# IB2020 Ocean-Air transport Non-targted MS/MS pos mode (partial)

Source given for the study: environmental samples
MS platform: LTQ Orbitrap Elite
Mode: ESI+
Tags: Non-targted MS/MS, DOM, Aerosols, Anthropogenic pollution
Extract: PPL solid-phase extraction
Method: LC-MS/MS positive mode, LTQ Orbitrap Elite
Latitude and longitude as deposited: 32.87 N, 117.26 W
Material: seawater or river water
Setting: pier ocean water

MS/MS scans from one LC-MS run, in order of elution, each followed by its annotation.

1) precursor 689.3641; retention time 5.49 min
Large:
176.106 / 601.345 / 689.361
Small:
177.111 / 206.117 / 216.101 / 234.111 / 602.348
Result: No confident match or formula.

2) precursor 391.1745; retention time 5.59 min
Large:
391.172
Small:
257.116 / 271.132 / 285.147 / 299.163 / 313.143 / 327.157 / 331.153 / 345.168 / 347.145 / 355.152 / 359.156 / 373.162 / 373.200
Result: Likely formula C21H26O7 ([M+H]+, ion C21H27O7+).
Peak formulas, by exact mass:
  257.116 C16H17O3+
  271.132 C17H19O3+
  285.147 C18H21O3+
  299.163 C19H23O3+ (loss of C2H4O4)
  313.143 C19H21O4+ (loss of C2H6O3)
  327.157 C20H23O4+ (loss of CH2O2 + H2O)
  331.153 C19H23O5+ (loss of C2H4O2)
  345.168 C20H25O5+ (loss of CH2O2)
  355.152 C21H23O5+ (loss of 2 H2O)
  373.162 C21H25O6+ (loss of H2O)
  391.172 precursor

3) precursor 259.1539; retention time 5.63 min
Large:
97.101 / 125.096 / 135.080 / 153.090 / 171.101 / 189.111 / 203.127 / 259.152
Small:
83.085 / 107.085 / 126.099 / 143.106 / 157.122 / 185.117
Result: The ion is C13H23O5+.
Peak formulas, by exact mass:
  83.085 C6H11+
  97.101 C7H13+
  107.085 C8H11+
  125.096 C8H13O+
  135.080 C9H11O+
  143.106 C8H15O2+
  153.090 C9H13O2+
  157.122 C9H17O2+
  171.101 C9H15O3+ (loss of C4H8O2)
  185.117 C10H17O3+ (loss of C3H6O2)
  189.111 C9H17O4+ (loss of C4H6O)
  203.127 C10H19O4+ (loss of C3H4O)
  259.152 precursor

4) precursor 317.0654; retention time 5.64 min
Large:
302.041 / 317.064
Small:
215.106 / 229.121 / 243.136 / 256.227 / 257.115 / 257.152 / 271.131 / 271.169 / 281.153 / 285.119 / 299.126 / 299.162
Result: The ion is C16H13O7+.
Peak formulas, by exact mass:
  302.041 C15H10O7+•
  317.064 precursor

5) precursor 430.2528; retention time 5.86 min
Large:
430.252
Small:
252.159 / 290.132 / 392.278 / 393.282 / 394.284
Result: No confident match or formula.

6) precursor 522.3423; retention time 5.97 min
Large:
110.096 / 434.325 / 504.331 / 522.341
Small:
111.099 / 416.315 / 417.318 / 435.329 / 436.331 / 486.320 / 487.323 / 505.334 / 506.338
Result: Tentative composition C29H48NO7+.
Peak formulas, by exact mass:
  110.096 C7H12N+
  416.315 C26H42NO3+
  434.325 C26H44NO4+ (loss of C3H4O3)
  486.320 C29H44NO5+ (loss of 2 H2O)
  504.331 C29H46NO6+ (loss of H2O)
  522.341 precursor

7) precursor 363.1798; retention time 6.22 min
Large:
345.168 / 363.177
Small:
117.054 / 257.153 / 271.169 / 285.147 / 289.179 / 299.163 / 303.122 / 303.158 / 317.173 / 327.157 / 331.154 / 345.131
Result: Likely formula C20H26O6 ([M+H]+, ion C20H27O6+).
Peak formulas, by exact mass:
  117.054 C5H9O3+
  257.153 C17H21O2+
  271.169 C18H23O2+ (loss of C2H4O4)
  285.147 C18H21O3+ (loss of C2H6O3)
  289.179 C18H25O3+ (loss of C2H2O3)
  299.163 C19H23O3+ (loss of CH2O2 + H2O)
  303.122 C17H19O5+ (loss of C3H8O)
  303.158 C18H23O4+ (loss of C2H4O2)
  317.173 C19H25O4+ (loss of CH2O2)
  327.157 C20H23O4+ (loss of 2 H2O)
  331.154 C19H23O5+ (loss of CH4O)
  345.168 C20H25O5+ (loss of H2O)
  363.177 precursor

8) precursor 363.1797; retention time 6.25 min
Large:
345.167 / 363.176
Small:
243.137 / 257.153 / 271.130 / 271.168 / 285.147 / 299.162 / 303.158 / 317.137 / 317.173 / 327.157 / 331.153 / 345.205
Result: Not annotated.

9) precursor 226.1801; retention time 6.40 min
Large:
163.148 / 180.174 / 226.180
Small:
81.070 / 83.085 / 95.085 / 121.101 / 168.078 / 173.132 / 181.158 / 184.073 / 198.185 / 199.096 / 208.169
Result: Level 4: C13H24NO2+.
Peak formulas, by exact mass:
  81.070 C6H9+
  83.085 C6H11+
  95.085 C7H11+
  121.101 C9H13+
  163.148 C12H19+ (loss of CH5NO2)
  173.132 C13H17+ (loss of 2 H2O + NH3)
  180.174 C12H22N+ (loss of CH2O2)
  181.158 C12H21O+ (loss of CH3NO)
  198.185 C12H24NO+ (loss of CO)
  208.169 C13H22NO+ (loss of H2O)
  226.180 precursor

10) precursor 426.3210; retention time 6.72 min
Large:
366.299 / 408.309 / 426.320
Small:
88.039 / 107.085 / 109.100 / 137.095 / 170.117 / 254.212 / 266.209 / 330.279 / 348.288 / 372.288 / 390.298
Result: Likely formula C24H43NO5 ([M+H]+, ion C24H44NO5+).
Peak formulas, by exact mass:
  88.039 C3H6NO2+
  107.085 C8H11+
  109.100 C8H13+
  137.095 C9H13O+
  170.117 C9H16NO2+
  266.209 C16H28NO2+
  330.279 C22H36NO+ (loss of C2H8O4)
  348.288 C22H38NO2+ (loss of C2H6O3)
  366.299 C22H40NO3+ (loss of C2H4O2)
  372.288 C24H38NO2+ (loss of 3 H2O)
  390.298 C24H40NO3+ (loss of 2 H2O)
  408.309 C24H42NO4+ (loss of H2O)
  426.320 precursor

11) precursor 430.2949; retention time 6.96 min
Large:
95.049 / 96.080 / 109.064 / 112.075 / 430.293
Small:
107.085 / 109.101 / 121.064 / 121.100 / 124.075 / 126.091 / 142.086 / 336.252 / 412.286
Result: The ion is C26H40NO4+.
Peak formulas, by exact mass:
  95.049 C6H7O+
  96.080 C6H10N+
  107.085 C8H11+
  109.064 C7H9O+
  109.101 C8H13+
  112.075 C6H10NO+
  121.064 C8H9O+
  121.100 C9H13+
  124.075 C7H10NO+
  126.091 C7H12NO+
  142.086 C7H12NO2+
  336.252 C20H34NO3+ (loss of C6H6O)
  430.293 precursor

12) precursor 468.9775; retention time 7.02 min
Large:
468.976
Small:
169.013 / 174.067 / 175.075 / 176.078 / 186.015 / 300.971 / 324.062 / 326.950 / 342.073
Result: No annotation.

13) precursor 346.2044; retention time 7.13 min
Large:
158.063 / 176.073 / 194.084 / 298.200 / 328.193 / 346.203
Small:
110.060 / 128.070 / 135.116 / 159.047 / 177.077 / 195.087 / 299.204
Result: Tentative composition C17H32NO4S+.
Peak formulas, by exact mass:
  110.060 C6H8NO+
  128.070 C6H10NO2+
  135.116 C10H15+
  158.063 C7H12NOS+
  159.047 C7H11O2S+
  176.073 C7H14NO2S+
  194.084 C7H16NO3S+
  298.200 C16H28NO4+ (loss of CH4S)
  328.193 C17H30NO3S+ (loss of H2O)
  346.203 precursor

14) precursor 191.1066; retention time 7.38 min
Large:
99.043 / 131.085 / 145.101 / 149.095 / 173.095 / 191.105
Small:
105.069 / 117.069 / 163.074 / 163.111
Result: The ion is C12H15O2+.
Peak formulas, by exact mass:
  99.043 C5H7O2+ (loss of C7H8)
  105.069 C8H9+ (loss of C4H6O2)
  131.085 C10H11+ (loss of C2H4O2)
  145.101 C11H13+ (loss of CH2O2)
  149.095 C10H13O+ (loss of C2H2O)
  163.111 C11H15O+ (loss of CO)
  173.095 C12H13O+ (loss of H2O)
  191.105 precursor

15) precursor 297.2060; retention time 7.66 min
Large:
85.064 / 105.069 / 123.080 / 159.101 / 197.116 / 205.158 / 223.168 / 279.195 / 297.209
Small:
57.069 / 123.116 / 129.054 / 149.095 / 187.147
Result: The ion is C17H29O4+.
Peak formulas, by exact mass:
  57.069 C4H9+
  85.064 C5H9O+
  105.069 C8H9+
  123.080 C8H11O+
  123.116 C9H15+
  129.054 C6H9O3+
  149.095 C10H13O+
  159.101 C8H15O3+
  187.147 C14H19+
  197.116 C11H17O3+
  205.158 C14H21O+ (loss of C3H8O3)
  223.168 C14H23O2+ (loss of C3H6O2)
  279.195 C17H27O3+ (loss of H2O)

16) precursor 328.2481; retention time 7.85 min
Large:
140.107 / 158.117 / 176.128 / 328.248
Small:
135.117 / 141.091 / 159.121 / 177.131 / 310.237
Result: [M+H]+ of C18H33NO4; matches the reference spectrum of CC(C)CC1NC(=O)CCCCCCCC(C)OC(=O)CC1O.
Peak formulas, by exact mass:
  135.117 C10H15+
  140.107 C8H14NO+
  158.117 C8H16NO2+
  176.128 C8H18NO3+
  310.237 C18H32NO3+ (loss of H2O)
  328.248 precursor

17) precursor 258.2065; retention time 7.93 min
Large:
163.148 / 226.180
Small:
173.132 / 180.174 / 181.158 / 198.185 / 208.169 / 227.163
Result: Likely formula C14H27NO3 ([M+H]+, ion C14H28NO3+). Class: Fatty Acyls.
Candidates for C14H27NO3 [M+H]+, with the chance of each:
  COC(=O)CCCCCCCCCCCC(N)=O (in silico), p=9%
  14-amino-14-oxotetradecanoic acid, NC(=O)CCCCCCCCCCCCC(=O)O (in silico), p=3%
  something else, p=88%
Peak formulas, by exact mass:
  163.148 C12H19+ (loss of C2H9NO3)
  173.132 C13H17+ (loss of CH11NO3)
  180.174 C12H22N+ (loss of C2H6O3)
  181.158 C12H21O+ (loss of C2H7NO2)
  198.185 C12H24NO+ (loss of C2H4O2)
  208.169 C13H22NO+ (loss of CH6O2)
  226.180 C13H24NO2+ (loss of CH4O)

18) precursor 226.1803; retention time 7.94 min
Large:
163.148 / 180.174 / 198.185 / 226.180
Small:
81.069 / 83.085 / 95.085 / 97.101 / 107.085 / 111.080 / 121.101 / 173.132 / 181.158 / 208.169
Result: The ion is C13H24NO2+.
Peak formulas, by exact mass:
  81.069 C6H9+
  83.085 C6H11+
  95.085 C7H11+
  97.101 C7H13+
  107.085 C8H11+
  111.080 C7H11O+
  121.101 C9H13+
  163.148 C12H19+ (loss of CH5NO2)
  173.132 C13H17+ (loss of 2 H2O + NH3)
  180.174 C12H22N+ (loss of CH2O2)
  181.158 C12H21O+ (loss of CH3NO)
  198.185 C12H24NO+ (loss of CO)
  208.169 C13H22NO+ (loss of H2O)
  226.180 precursor

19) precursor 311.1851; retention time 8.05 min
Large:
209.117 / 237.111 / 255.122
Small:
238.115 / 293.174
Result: Tentative composition C17H27O5+.
Peak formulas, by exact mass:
  209.117 C12H17O3+
  237.111 C13H17O4+ (loss of C4H10O)
  255.122 C13H19O5+ (loss of C4H8)

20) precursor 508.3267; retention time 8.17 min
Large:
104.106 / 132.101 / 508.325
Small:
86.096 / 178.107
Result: The ion is C28H46NO7+.
Peak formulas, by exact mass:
  104.106 C5H14NO+
  132.101 C6H14NO2+
  178.107 C7H16NO4+
  508.325 precursor

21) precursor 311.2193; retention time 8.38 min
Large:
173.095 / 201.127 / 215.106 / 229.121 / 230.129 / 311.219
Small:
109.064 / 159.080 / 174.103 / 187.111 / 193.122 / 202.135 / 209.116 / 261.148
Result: Not annotated.

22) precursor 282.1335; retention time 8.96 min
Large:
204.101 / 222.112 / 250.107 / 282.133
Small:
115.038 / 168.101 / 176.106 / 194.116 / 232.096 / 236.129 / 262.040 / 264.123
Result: Likely formula C14H19NO5 ([M+H]+, ion C14H20NO5+).
Peak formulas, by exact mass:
  115.038 C5H7O3+
  168.101 C9H14NO2+
  176.106 C11H14NO+
  194.116 C11H16NO2+ (loss of C3H4O3)
  204.101 C12H14NO2+ (loss of C2H6O3)
  222.112 C12H16NO3+ (loss of C2H4O2)
  232.096 C13H14NO3+ (loss of CH6O2)
  250.107 C13H16NO4+ (loss of CH4O)
  264.123 C14H18NO4+ (loss of H2O)
  282.133 precursor

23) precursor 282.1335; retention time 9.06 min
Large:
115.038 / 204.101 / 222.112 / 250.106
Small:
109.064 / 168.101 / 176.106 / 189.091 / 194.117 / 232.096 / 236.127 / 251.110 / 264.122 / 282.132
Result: Likely formula C14H19NO5 ([M+H]+, ion C14H20NO5+).
Peak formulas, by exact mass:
  109.064 C7H9O+
  115.038 C5H7O3+
  168.101 C9H14NO2+
  176.106 C11H14NO+
  194.117 C11H16NO2+ (loss of C3H4O3)
  204.101 C12H14NO2+ (loss of C2H6O3)
  222.112 C12H16NO3+ (loss of C2H4O2)
  232.096 C13H14NO3+ (loss of CH6O2)
  236.127 C13H18NO3+ (loss of CH2O2)
  250.106 C13H16NO4+ (loss of CH4O)
  264.122 C14H18NO4+ (loss of H2O)
  282.132 precursor

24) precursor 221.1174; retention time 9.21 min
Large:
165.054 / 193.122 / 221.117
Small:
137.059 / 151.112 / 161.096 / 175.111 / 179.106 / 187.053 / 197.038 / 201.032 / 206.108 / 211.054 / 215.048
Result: The ion is C13H17O3+.
Peak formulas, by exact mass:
  137.059 C8H9O2+ (loss of C5H8O)
  151.112 C10H15O+ (loss of C3H2O2)
  161.096 C11H13O+ (loss of C2H4O2)
  165.054 C9H9O3+ (loss of C4H8)
  175.111 C12H15O+ (loss of CH2O2)
  179.106 C11H15O2+ (loss of C2H2O)
  193.122 C12H17O2+ (loss of CO)
  221.117 precursor

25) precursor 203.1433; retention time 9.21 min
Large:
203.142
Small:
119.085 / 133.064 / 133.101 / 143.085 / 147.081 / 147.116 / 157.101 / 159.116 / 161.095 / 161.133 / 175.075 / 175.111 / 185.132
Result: The ion is C14H19O+.
Peak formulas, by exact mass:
  119.085 C9H11+ (loss of C5H8O)
  133.064 C9H9O+ (loss of C5H10)
  133.101 C10H13+ (loss of C4H6O)
  143.085 C11H11+ (loss of C3H8O)
  147.081 C10H11O+ (loss of C4H8)
  147.116 C11H15+ (loss of C3H4O)
  157.101 C12H13+ (loss of C2H6O)
  159.116 C12H15+ (loss of C2H4O)
  161.095 C11H13O+ (loss of C3H6)
  161.133 C12H17+ (loss of C2H2O)
  175.111 C12H15O+ (loss of C2H4)
  185.132 C14H17+ (loss of H2O)
  203.142 precursor

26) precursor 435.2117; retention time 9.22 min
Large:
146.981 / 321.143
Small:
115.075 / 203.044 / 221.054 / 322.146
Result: Likely formula C18H37O8P ([M+Na]+, ion C18H37NaO8P+). Class: Organic phosphoric acids and derivatives.
Candidates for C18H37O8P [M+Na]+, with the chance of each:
  bis(2-butoxyethyl) 2-(4-oxobutoxy)ethyl phosphate, CCCCOCCOP(=O)(OCCOCCCC)OCCOCCCC=O, p=11%
  CCCCOCCOP(=O)(OCCOCCCC)OCCOC(=O)CCC (in silico), p=8%
  CCCCOCCOP(=O)(OCCOCCCC)OCCOC(=O)C(C)C (in silico), p=3%
  something else, p=78%
Peak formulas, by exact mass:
  115.075 C6H11O2+
  146.981 C2H5NaO4P+
  203.044 C6H13NaO4P+
  221.054 C6H15NaO5P+
  321.143 C12H27NaO6P+

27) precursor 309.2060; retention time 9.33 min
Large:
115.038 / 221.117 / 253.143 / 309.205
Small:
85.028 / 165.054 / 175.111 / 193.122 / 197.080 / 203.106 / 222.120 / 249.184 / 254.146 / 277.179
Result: Likely formula C18H28O4 ([M+H]+, ion C18H29O4+).
Peak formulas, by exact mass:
  85.028 C4H5O2+
  115.038 C5H7O3+
  165.054 C9H9O3+
  175.111 C12H15O+
  193.122 C12H17O2+
  197.080 C10H13O4+
  221.117 C13H17O3+ (loss of C5H12O)
  253.143 C14H21O4+ (loss of C4H8)
  277.179 C17H25O3+ (loss of CH4O)
  309.205 precursor

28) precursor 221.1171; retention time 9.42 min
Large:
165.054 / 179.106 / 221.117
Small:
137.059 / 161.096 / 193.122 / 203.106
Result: The ion is C13H17O3+.
Peak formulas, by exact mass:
  165.054 C9H9O3+ (loss of C4H8)
  179.106 C11H15O2+ (loss of C2H2O)
  193.122 C12H17O2+ (loss of CO)
  203.106 C13H15O2+ (loss of H2O)
  221.117 precursor

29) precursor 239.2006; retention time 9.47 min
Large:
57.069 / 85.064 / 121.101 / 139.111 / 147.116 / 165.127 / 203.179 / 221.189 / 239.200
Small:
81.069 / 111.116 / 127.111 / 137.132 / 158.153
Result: The ion is C15H27O2+.
Peak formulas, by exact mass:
  57.069 C4H9+
  81.069 C6H9+
  85.064 C5H9O+
  111.116 C8H15+
  121.101 C9H13+
  127.111 C8H15O+
  137.132 C10H17+
  139.111 C9H15O+
  165.127 C11H17O+ (loss of C4H10O)
  203.179 C15H23+ (loss of 2 H2O)
  221.189 C15H25O+ (loss of H2O)
  239.200 precursor

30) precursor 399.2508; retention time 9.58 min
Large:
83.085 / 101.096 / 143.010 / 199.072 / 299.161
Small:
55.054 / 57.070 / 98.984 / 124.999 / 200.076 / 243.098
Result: C18H39O7P, seen as [M+H]+. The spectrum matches Tri(butoxyethyl)phosphate, CCCCOCCOP(=O)(OCCOCCCC)OCCOCCCC (MSI level 2). Class: Organic acids and derivatives > Organic phosphoric acids and derivatives.
Peak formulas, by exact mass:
  57.070 C4H9+
  83.085 C6H11+
  98.984 H4O4P+
  101.096 C6H13O+
  124.999 C2H6O4P+
  143.010 C2H8O5P+
  199.072 C6H16O5P+
  243.098 C8H20O6P+
  299.161 C12H28O6P+

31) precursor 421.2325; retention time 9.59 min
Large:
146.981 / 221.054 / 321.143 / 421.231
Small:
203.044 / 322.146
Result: Likely formula C18H39O7P ([M+Na]+, ion C18H39NaO7P+). Class: Organic phosphoric acids and derivatives.
Candidates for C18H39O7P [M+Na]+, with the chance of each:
  Tri(butoxyethyl)phosphate, CCCCOCCOP(=O)(OCCOCCCC)OCCOCCCC, p=17%
  something else, p=83%
Peak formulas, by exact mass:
  146.981 C2H5NaO4P+
  203.044 C6H13NaO4P+
  221.054 C6H15NaO5P+
  321.143 C12H27NaO6P+
  421.231 precursor

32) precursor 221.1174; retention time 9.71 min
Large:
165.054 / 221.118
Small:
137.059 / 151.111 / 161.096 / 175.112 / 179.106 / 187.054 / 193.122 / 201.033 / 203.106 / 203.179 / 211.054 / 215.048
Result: The ion is C13H17O3+.
Peak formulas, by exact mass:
  137.059 C8H9O2+ (loss of C5H8O)
  151.111 C10H15O+ (loss of C3H2O2)
  161.096 C11H13O+ (loss of C2H4O2)
  165.054 C9H9O3+ (loss of C4H8)
  175.112 C12H15O+ (loss of CH2O2)
  179.106 C11H15O2+ (loss of C2H2O)
  193.122 C12H17O2+ (loss of CO)
  203.106 C13H15O2+ (loss of H2O)
  221.118 precursor

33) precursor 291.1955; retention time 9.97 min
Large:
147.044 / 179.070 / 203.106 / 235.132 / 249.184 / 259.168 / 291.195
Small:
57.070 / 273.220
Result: The ion is C18H27O3+. Class: Cinnamic acids and derivatives.
Peak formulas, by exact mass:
  147.044 C9H7O2+
  179.070 C10H11O3+
  203.106 C13H15O2+ (loss of C5H12O)
  235.132 C14H19O3+ (loss of C4H8)
  249.184 C16H25O2+ (loss of C2H2O)
  259.168 C17H23O2+ (loss of CH4O)
  291.195 precursor
